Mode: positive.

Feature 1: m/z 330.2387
Dominant at m/z 72.081 [C4H10N+], 86.097 [C5H12N+], 185.165 [C10H21N2O+].
Major at m/z 213.160 [C11H21N2O2+], 254.117.
Minor at m/z 70.065 [C4H8N+], 84.081 [C5H10N+], 116.071 [C5H10NO2+], 136.076 [C8H10NO+], 231.171 [C11H23N2O3+], 239.118, 282.112, 299.139.
Trace at m/z 296.127.
Assignment: Ion C16H32N3O4+, likely [M+H]+ of C16H31N3O4; structure open. (p = 0.98). Retention time: 104 s.

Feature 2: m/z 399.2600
Dominant at m/z 86.097 [C5H12N+], 129.102 [C6H13N2O+], 171.113 [C8H15N2O2+], 284.196 [C14H26N3O3+].
Major at m/z 70.065 [C4H8N+], 72.081 [C4H10N+], 73.029 [C3H5O2+], 84.081 [C5H10N+], 89.060, 116.071 [C5H10NO2+], 229.155 [C11H21N2O3+], 266.186 [C14H24N3O2+].
Minor at m/z 133.086, 200.092 [C9H14NO4+].
Assignment: Ion C19H35N4O5+, likely [M+H]+ of C19H34N4O5; structure open. (p = 0.99). Retention time: 105 s.

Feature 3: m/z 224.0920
Dominant at m/z 122.060 [C7H8NO+], 164.071 [C9H10NO2+], 182.081 [C9H12NO3+].
Minor at m/z 72.081 [C4H10N+], 73.029 [C3H5O2+], 89.060 [C4H9O2+], 99.092, 120.045 [C7H6NO+], 136.112 [C9H14N+], 155.975, 179.070 [C10H11O3+], 206.081 [C11H12NO3+], 207.149, 224.092 [C11H14NO4+ (precursor)].
Assignment: Ion C11H14NO4+, likely [M+H]+ of C11H13NO4; structure open. Class: Phenylpropanoic acids. (p = 0.94). Retention time: 107 s.
Structure candidates for C11H13NO4 [M+H]+, most likely first: 3-(3-acetamido-4-hydroxyphenyl)propanoic acid, CC(=O)Nc1cc(CCC(=O)O)ccc1O, p=0.26; none of these, p=0.74

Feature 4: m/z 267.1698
Dominant at m/z 267.170 [C14H23N2O3+ (precursor)].
Minor at m/z 60.081 [C3H10N+], 72.081 [C4H10N+], 73.029 [C3H5O2+], 86.097 [C5H12N+], 89.060, 133.086, 136.112 [C9H14N+].
Trace at m/z 70.065 [C4H8N+], 84.081 [C5H10N+], 120.081 [C8H10N+], 152.035 [C7H6NO3+], 190.032, 208.043.
Assignment: Best ion formula, uncertain: C14H23N2O3+. (p = 0.78). Retention time: 107 s.

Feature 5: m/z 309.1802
Dominant at m/z 204.175 [C14H22N+], 248.165 [C15H22NO2+].
Major at m/z 70.065 [C4H8N+], 72.081 [C4H10N+], 86.097 [C5H12N+], 265.191 [C15H25N2O2+], 291.170 [C16H23N2O3+].
Minor at m/z 77.006, 84.081 [C5H10N+], 94.032, 132.081 [C9H10N+], 221.202 [C14H25N2+], 245.129 [C14H17N2O2+], 281.022.
Assignment: Best ion formula, uncertain: C16H25N2O4+. (p = 0.79). Retention time: 108 s.

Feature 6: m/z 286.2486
Dominant at m/z 128.107 [C7H14NO+], 142.123 [C8H16NO+], 286.249 [C15H32N3O2+ (precursor)].
Minor at m/z 122.060 [C7H8NO+], 150.055, 168.066, 214.074, 227.082, 259.108, 269.092.
Trace at m/z 70.065 [C4H8N+], 72.081 [C4H10N+], 143.126, 241.097.
Assignment: Ion C15H32N3O2+, likely [M+H]+ of C15H31N3O2; structure open. (p = 0.91). Retention time: 111 s.

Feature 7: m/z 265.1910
Dominant at m/z 204.175 [C14H22N+], 248.164 [C15H22NO2+].
Major at m/z 70.065 [C4H8N+], 72.081 [C4H10N+].
Minor at m/z 134.096 [C9H12N+], 136.112 [C9H14N+], 150.128 [C10H16N+], 152.143 [C10H18N+], 188.144 [C13H18N+], 194.118 [C11H16NO2+], 196.133 [C11H18NO2+], 221.201 [C14H25N2+], 249.167, 265.191 [C15H25N2O2+ (precursor)].
Assignment: The ion is C15H25N2O2+. (p = 0.99). Retention time: 112 s.

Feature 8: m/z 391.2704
Dominant at m/z 374.244 [C21H32N3O3+], 391.271 [C21H35N4O3+ (precursor)].
Major at m/z 72.081 [C4H10N+], 99.092 [C5H11N2+], 180.102 [C10H14NO2+], 195.113 [C10H15N2O2+], 249.160 [C14H21N2O2+], 320.197 [C17H26N3O3+].
Minor at m/z 168.102 [C9H14NO2+], 177.102 [C10H13N2O+], 248.152, 303.170 [C17H23N2O3+], 375.247.
Trace at m/z 149.023 [C8H5O3+].
Assignment: C21H35N4O3+ fits the precursor and fragments; [M+H]+ of C21H34N4O3. Structure not assigned. Retention time: 113 s.

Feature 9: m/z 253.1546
Dominant at m/z 152.071 [C8H10NO2+], 253.155 [C13H21N2O3+ (precursor)].
Minor at m/z 134.060 [C8H8NO+], 136.076 [C8H10NO+], 140.071 [C7H10NO2+], 169.097 [C8H13N2O2+].
Trace at m/z 151.087, 153.074, 182.081.
Assignment: Ion C13H21N2O3+, likely [M+H]+ of C13H20N2O3; structure open. Class: Pyridines and derivatives. (p = 0.94). Retention time: 114 s.

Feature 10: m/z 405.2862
Dominant at m/z 405.286 [C22H37N4O3+ (precursor)].
Major at m/z 168.102 [C9H14NO2+], 180.102 [C10H14NO2+].
Minor at m/z 86.097 [C5H12N+], 108.081 [C7H10N+], 113.107 [C6H13N2+], 150.091 [C9H12NO+], 195.113 [C10H15N2O2+], 200.092, 263.175 [C15H23N2O2+], 280.202 [C15H26N3O2+], 388.259 [C22H34N3O3+].
Trace at m/z 303.170 [C17H23N2O3+], 320.197 [C17H26N3O3+].
Assignment: Best ion formula, uncertain: C22H37N4O3+. (p = 0.78). Retention time: 116 s.

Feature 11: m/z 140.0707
Dominant at m/z 140.071 [C7H10NO2+ (precursor)].
Major at m/z 122.060 [C7H8NO+].
Minor at m/z 56.965, 94.065 [C6H8N+], 98.060 [C5H8NO+].
Trace at m/z 67.055, 74.097, 95.049 [C6H7O+], 110.024, 116.965, 123.063, 125.047.
Assignment: Ion C7H10NO2+, likely [M+H]+ of C7H9NO2; structure open. (p = 0.86). Retention time: 119 s.

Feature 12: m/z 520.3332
Dominant at m/z 89.060 [C4H9O2+], 133.086 [C6H13O3+].
Major at m/z 200.092 [C9H14NO4+].
Minor at m/z 70.065, 72.081, 86.097, 87.044 [C4H7O2+], 94.065, 166.032, 177.112 [C8H17O4+], 503.306 [C22H47O12+].
Trace at m/z 116.071, 136.076, 321.089.
Assignment: The ion is C22H50NO12+. (p = 0.98). Retention time: 123 s.

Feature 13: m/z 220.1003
Dominant at m/z 104.053 [C4H10NS+], 150.058 [C5H12NO2S+ from *NC(CCSC)C(=O)O].
Major at m/z 56.050 [C3H6N+], 87.044, 133.032 [C5H9O2S+ from *C(CCSC)C(=O)O], 172.097 [C8H14NO3+].
Minor at m/z 61.011 [C2H5S+], 71.049 [C4H7O+ from *C(=O)CCC], 72.081, 102.055 [C4H8NO2+], 126.092 [C7H12NO+], 174.093, 203.107, 220.098 [C9H18NO3S+ (precursor)].
Assignment: [M+H]+ of Met-C4:0 (C9H17NO3S); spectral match. CCCC(=O)NC(CCSC)C(=O)O. Retention time: 124 s.

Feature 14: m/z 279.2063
Dominant at m/z 70.065 [C4H8N+], 72.081 [C4H10N+], 210.149 [C12H20NO2+], 235.217 [C15H27N2+], 262.180 [C16H24NO2+], 279.206 [C16H27N2O2+ (precursor)].
Major at m/z 150.128 [C10H16N+], 164.144 [C11H18N+], 166.159 [C11H20N+], 208.133 [C12H18NO2+], 218.191 [C15H24N+].
Minor at m/z 83.086 [C6H11+], 148.112 [C10H14N+], 202.159 [C14H20N+].
Assignment: Ion C16H27N2O2+, likely [M+H]+ of C16H26N2O2; structure open. (p = 0.73). Retention time: 125 s.

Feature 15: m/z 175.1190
Dominant at m/z 60.056, 70.065 [C4H8N+], 87.044 [C4H7O2+], 116.071 [C5H10NO2+], 175.119 [C6H15N4O2+ (precursor)].
Major at m/z 134.060, 148.097.
Minor at m/z 56.965, 72.081 [C4H10N+], 104.071 [C4H10NO2+], 130.097 [C5H12N3O+], 133.101, 151.938, 158.093 [C6H12N3O2+].
Assignment: The ion is C6H15N4O2+. (p = 1.00). Retention time: 126 s.

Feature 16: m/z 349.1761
Dominant at m/z 275.139 [C15H19N2O3+], 317.149 [C17H21N2O4+].
Major at m/z 257.128 [C15H17N2O2+], 349.177 [C18H25N2O5+ (precursor)].
Minor at m/z 72.081 [C4H10N+], 86.097 [C5H12N+], 230.118 [C14H16NO2+], 276.120, 318.152, 331.165 [C18H23N2O4+].
Trace at m/z 70.065 [C4H8N+], 94.065 [C6H8N+], 120.081 [C8H10N+], 200.091 [C9H14NO4+].
Assignment: The ion is C18H25N2O5+. (p = 0.99). Retention time: 127 s.

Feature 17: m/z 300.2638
Dominant at m/z 142.123 [C8H16NO+], 300.264 [C16H34N3O2+ (precursor)].
Minor at m/z 89.060, 133.086.
Trace at m/z 70.065, 72.081, 86.096 [C5H12N+], 143.126, 283.174.
Assignment: Best ion formula, uncertain: C16H34N3O2+. (p = 0.57). Retention time: 129 s.

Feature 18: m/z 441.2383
Dominant at m/z 86.096 [C5H12N+], 423.228 [C25H31N2O4+].
Major at m/z 70.065 [C4H8N+], 72.081 [C4H10N+], 116.071 [C5H10NO2+], 185.165 [C10H21N2O+], 200.092 [C9H14NO4+], 213.160 [C11H21N2O2+], 229.154 [C11H21N2O3+].
Minor at m/z 94.065 [C6H8N+], 227.176 [C12H23N2O2+], 243.149 [C15H19N2O+], 244.133 [C15H18NO2+], 363.208 [C23H27N2O2+].
Assignment: Ion C25H33N2O5+, likely [M+H]+ of C25H32N2O5; structure open. (p = 0.75). Retention time: 129 s.
Structure candidates for C25H32N2O5 [M+H]+, most likely first: Ifetroban, CCCCCNC(=O)c1coc(C2C3CCC(O3)C2Cc2ccccc2CCC(=O)O)n1, p=0.32; none of these, p=0.68

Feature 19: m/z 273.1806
Dominant at m/z 86.097 [C5H12N+], 128.107 [C7H14NO+].
Major at m/z 72.081 [C4H10N+], 114.091 [C6H12NO+], 118.086 [C5H12NO2+], 243.149, 255.149.
Minor at m/z 70.065 [C4H8N+], 116.071 [C5H10NO2+], 132.102 [C6H14NO2+], 134.096 [C9H12N+], 148.076 [C9H10NO+], 156.102 [C8H14NO2+], 227.085.
Assignment: Ion C13H25N2O4+, likely [M+H]+ of C13H24N2O4; structure open. Class: Carboxylic acids and derivatives. (p = 0.92). Retention time: 130 s.
Structure candidates for C13H24N2O4 [M+H]+, most likely first: CC(=O)NC(CC(C)C)C(=O)NC(C(=O)O)C(C)C, p=0.05; CCC(C)C(NC(C)=O)C(=O)NC(C(=O)O)C(C)C (in silico), p=0.05; CC(=O)NC(C(=O)NC(CC(C)C)C(=O)O)C(C)C, p=0.04; none of these, p=0.86

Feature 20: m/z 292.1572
Dominant at m/z 151.112 [C10H15O+], 179.107 [C11H15O2+], 275.131 [C13H23O4S+].
Major at m/z 109.101 [C8H13+], 133.101 [C10H13+], 169.122 [C10H17O2+], 215.128 [C11H19O4+].
Minor at m/z 107.086 [C8H11+], 123.117 [C9H15+], 197.117 [C11H17O3+], 292.157 [C13H26NO4S+ (precursor)].
Trace at m/z 81.070, 93.070 [C7H9+], 152.115.
Assignment: Best ion formula, uncertain: C13H26NO4S+. (p = 0.81). Retention time: 130 s.

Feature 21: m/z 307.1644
Dominant at m/z 164.071 [C9H10NO2+].
Major at m/z 122.060 [C7H8NO+], 138.091 [C8H12NO+], 150.055 [C8H8NO2+], 152.071 [C8H10NO2+], 182.081 [C9H12NO3+].
Minor at m/z 72.081 [C4H10N+], 86.097 [C5H12N+], 94.065 [C6H8N+], 126.091 [C7H12NO+], 136.076 [C8H10NO+], 140.107 [C8H14NO+], 170.081 [C8H12NO3+], 220.094.
Assignment: The ion is C16H23N2O4+. (p = 0.99). Retention time: 130 s.

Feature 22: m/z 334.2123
Dominant at m/z 209.128 [C11H17N2O2+], 334.212 [C18H28N3O3+ (precursor)].
Major at m/z 168.102 [C9H14NO2+].
Minor at m/z 83.086 [C6H11+], 89.060, 94.065 [C6H8N+], 108.081 [C7H10N+], 126.091 [C7H12NO+], 166.086 [C9H12NO2+], 191.118 [C11H15N2O+], 194.105 [C10H14N2O2+•], 200.092, 210.112 [C11H16NO3+], 303.170 [C17H23N2O3+].
Assignment: Best formula C18H27N3O3 as [M+H]+; not identified further. Retention time: 131 s.

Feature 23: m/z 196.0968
Dominant at m/z 108.081 [C7H10N+], 196.097 [C10H14NO3+ (precursor)].
Major at m/z 89.060 [C4H9O2+], 136.076 [C8H10NO+].
Minor at m/z 73.029 [C3H5O2+], 150.091 [C9H12NO+], 168.102 [C9H14NO2+].
Trace at m/z 113.964, 121.101, 133.086, 137.060 [C8H9O2+], 178.086 [C10H12NO2+].
Assignment: The ion is C10H14NO3+. (p = 1.00). Retention time: 132 s.

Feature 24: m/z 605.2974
Dominant at m/z 253.133 [C16H17N2O+], 605.297 [C33H41N4O7+ (precursor)].
Major at m/z 254.140 [C13H20NO4+], 388.202 [C24H26N3O2+].
Minor at m/z 94.065 [C6H8N+], 148.076 [C9H10NO+], 200.092 [C9H14NO4+], 241.133 [C15H17N2O+], 255.149 [C16H19N2O+], 259.144 [C15H19N2O2+], 345.144 [C18H21N2O5+], 389.205, 406.213 [C24H28N3O3+], 587.287 [C33H39N4O6+].
Assignment: Ion C33H41N4O7+, likely [M+H]+ of C33H40N4O7; structure open. (p = 0.92). Retention time: 133 s.

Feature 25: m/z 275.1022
Dominant at m/z 257.092 [C14H13N2O3+], 275.102 [C14H15N2O4+ (precursor)].
Major at m/z 229.097 [C13H13N2O2+].
Minor at m/z 184.076 [C12H10NO+], 211.028, 212.071 [C13H10NO2+], 257.165, 258.074.
Trace at m/z 72.081, 150.091, 167.000, 229.039, 243.148, 258.096.
Assignment: Ion C14H15N2O4+, likely [M+H]+ of C14H14N2O4; structure open. (p = 0.82). Retention time: 135 s.

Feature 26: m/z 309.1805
Dominant at m/z 126.091 [C7H12NO+], 291.170 [C16H23N2O3+].
Major at m/z 83.086 [C6H11+], 94.065 [C6H8N+], 148.076 [C9H10NO+], 166.086 [C9H12NO2+], 200.092 [C9H14NO4+], 309.178 [C16H25N2O4+ (precursor)].
Minor at m/z 55.055 [C4H7+], 72.081 [C4H10N+], 84.081 [C5H10N+], 136.076 [C8H10NO+], 154.086 [C8H12NO2+], 245.128 [C14H17N2O2+].
Assignment: The ion is C16H25N2O4+. (p = 0.93). Retention time: 135 s.

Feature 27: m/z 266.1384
Dominant at m/z 136.076 [C8H10NO+], 165.055 [C9H9O3+], 182.081 [C9H12NO3+].
Minor at m/z 57.070 [C4H9+], 85.065 [C5H9O+], 119.049 [C8H7O+], 123.044 [C7H7O2+], 147.044 [C9H7O2+].
Trace at m/z 73.029, 89.060, 220.133 [C13H18NO2+].
Assignment: The ion is C14H20NO4+. Class: Carboxylic acids and derivatives. (p = 1.00). Retention time: 136 s.

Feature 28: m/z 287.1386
Dominant at m/z 269.129 [C16H17N2O2+], 287.138 [C16H19N2O3+ (precursor)].
Major at m/z 72.081 [C4H10N+], 116.071 [C5H10NO2+], 211.060.
Minor at m/z 55.055 [C4H7+], 70.065 [C4H8N+], 84.081 [C5H10N+], 86.097 [C5H12N+], 94.065 [C6H8N+], 126.091 [C7H12NO+], 165.055 [C9H9O3+], 200.091, 255.149.
Assignment: The ion is C16H19N2O3+. (p = 0.93). Retention time: 136 s.

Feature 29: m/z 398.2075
Dominant at m/z 398.208 [C22H28N3O4+ (precursor)].
Minor at m/z 138.091 [C8H12NO+], 199.086 [C12H11N2O+], 200.092 [C9H14NO4+], 241.097 [C14H13N2O2+], 259.107 [C14H15N2O3+], 273.123 [C15H17N2O3+], 381.181 [C22H25N2O4+].
Trace at m/z 94.065 [C6H8N+], 198.091 [C13H12NO+], 260.114 [C14H16N2O3+•], 261.123 [C14H17N2O3+], 272.128 [C16H18NO3+], 363.170 [C22H23N2O3+].
Assignment: Ion C22H28N3O4+, likely [M+H]+ of C22H27N3O4; structure open. (p = 0.75). Retention time: 139 s.

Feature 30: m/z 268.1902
Dominant at m/z 58.066 [C3H8N+], 181.086 [C10H13O3+], 223.133 [C13H19O3+], 268.190 [C15H26NO3+ (precursor)].
Major at m/z 73.029 [C3H5O2+].
Minor at m/z 89.060, 110.071, 133.086, 135.081 [C9H11O+], 163.112 [C11H15O+], 195.149, 205.122 [C13H17O2+], 207.102, 224.136.
Assignment: The ion is C15H26NO3+. (p = 0.98). Retention time: 141 s.

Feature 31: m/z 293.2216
Dominant at m/z 232.206 [C16H26N+], 276.195 [C17H26NO2+].
Major at m/z 70.065 [C4H8N+], 72.081 [C4H10N+].
Minor at m/z 94.065 [C6H8N+], 120.081 [C8H10N+], 162.128 [C11H16N+], 164.143 [C11H18N+], 178.159 [C12H20N+], 180.175 [C12H22N+], 200.092, 222.149 [C13H20NO2+], 249.232 [C16H29N2+], 293.221 [C17H29N2O2+ (precursor)].
Assignment: Ion C17H29N2O2+, likely [M+H]+ of C17H28N2O2; structure open. (p = 0.82). Retention time: 143 s.

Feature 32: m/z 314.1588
Dominant at m/z 126.091 [C7H12NO+].
Major at m/z 83.086 [C6H11+].
Minor at m/z 55.055 [C4H7+], 94.065 [C6H8N+], 196.133 [C11H18NO2+], 200.092 [C9H14NO4+], 236.128 [C13H18NO3+], 250.144 [C14H20NO3+], 278.138 [C15H20NO4+], 296.148 [C15H22NO5+], 314.158 [C15H24NO6+ (precursor)].
Trace at m/z 192.029, 244.154 [C12H22NO4+], 253.134.
Assignment: The ion is C15H24NO6+. Class: Carboxylic acids and derivatives. (p = 0.97). Retention time: 144 s.

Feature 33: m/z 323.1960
Dominant at m/z 108.081 [C7H10N+], 168.102 [C9H14NO2+], 180.102 [C10H14NO2+].
Minor at m/z 138.091 [C8H12NO+], 150.091 [C9H12NO+], 156.102 [C8H14NO2+], 166.086 [C9H12NO2+], 169.105, 245.165 [C15H21N2O+], 305.185 [C17H25N2O3+].
Trace at m/z 95.085, 124.076 [C7H10NO+], 181.105.
Assignment: Best ion formula, uncertain: C17H27N2O4+. (p = 0.64). Retention time: 144 s.

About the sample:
Source given for the study: environmental samples
Instrument: Q Exactive
Study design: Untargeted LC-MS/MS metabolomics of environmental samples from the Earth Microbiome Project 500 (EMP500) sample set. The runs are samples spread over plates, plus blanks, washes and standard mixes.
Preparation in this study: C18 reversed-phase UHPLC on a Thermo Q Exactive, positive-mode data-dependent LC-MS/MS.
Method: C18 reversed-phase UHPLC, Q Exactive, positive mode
Data set: EMP 500 Metabolomics
